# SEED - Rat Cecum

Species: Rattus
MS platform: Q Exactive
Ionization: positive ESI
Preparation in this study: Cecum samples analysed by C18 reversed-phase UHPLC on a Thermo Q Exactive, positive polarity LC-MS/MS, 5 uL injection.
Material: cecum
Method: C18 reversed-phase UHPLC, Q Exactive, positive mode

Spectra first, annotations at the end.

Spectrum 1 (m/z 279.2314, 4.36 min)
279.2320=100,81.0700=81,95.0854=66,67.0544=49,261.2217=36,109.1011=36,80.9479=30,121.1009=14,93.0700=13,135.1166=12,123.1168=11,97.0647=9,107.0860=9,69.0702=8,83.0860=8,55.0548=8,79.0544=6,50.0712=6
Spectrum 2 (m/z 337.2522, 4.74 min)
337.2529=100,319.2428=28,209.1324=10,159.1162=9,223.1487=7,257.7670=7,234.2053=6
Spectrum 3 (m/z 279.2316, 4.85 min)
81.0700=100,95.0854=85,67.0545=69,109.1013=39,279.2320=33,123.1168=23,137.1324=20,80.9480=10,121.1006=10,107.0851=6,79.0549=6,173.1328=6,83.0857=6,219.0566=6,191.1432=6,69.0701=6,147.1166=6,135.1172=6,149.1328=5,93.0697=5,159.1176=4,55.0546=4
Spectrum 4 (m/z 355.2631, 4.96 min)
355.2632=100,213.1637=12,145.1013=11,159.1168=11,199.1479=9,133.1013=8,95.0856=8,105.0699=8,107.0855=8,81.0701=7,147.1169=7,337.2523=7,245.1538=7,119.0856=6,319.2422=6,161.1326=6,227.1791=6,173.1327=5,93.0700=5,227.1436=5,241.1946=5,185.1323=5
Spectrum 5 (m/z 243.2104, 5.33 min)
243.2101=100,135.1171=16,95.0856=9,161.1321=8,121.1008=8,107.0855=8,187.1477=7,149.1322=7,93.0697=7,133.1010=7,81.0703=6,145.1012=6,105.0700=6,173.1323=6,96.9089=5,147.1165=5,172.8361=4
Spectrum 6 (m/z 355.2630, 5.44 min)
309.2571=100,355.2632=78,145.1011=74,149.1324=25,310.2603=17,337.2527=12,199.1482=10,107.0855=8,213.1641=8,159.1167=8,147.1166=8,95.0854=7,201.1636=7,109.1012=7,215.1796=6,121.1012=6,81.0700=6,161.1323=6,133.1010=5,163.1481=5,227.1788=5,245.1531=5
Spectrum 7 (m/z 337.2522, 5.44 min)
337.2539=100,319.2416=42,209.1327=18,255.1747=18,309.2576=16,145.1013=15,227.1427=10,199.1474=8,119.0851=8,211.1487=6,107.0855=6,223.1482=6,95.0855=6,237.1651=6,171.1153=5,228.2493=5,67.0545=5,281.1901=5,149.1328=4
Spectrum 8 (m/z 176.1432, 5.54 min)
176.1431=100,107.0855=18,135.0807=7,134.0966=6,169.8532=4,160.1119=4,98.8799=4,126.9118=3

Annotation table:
1 (279.2314): The ion is C18H31O2+. Likely class: Fatty Acyls.
2 (337.2522): Main product ions: 319.2428 C24H31+, 223.1487 C17H19+, 209.1324 C16H17+, 159.1162 C12H15+. Best ion formula, uncertain: C24H33O+. Estimated probability 0.89.
3 (279.2316): The ion is C18H31O2+. Likely class: Fatty Acyls.
4 (355.2631): Main product ions: 213.1637 C16H21+, 145.1013 C11H13+. The ion is C24H35O2+. Likely class: Steroids and steroid derivatives. Estimated probability 1.00.
5 (243.2104): The ion is C18H27+.
6 (355.2630): Main product ions: 337.2527 C24H33O+, 309.2571 C23H33+, 149.1324 C11H17+, 145.1011 C11H13+. The ion is C24H35O2+. Estimated probability 1.00.
7 (337.2522): The ion is C24H33O+.
8 (176.1432): The ion is C12H18N+.
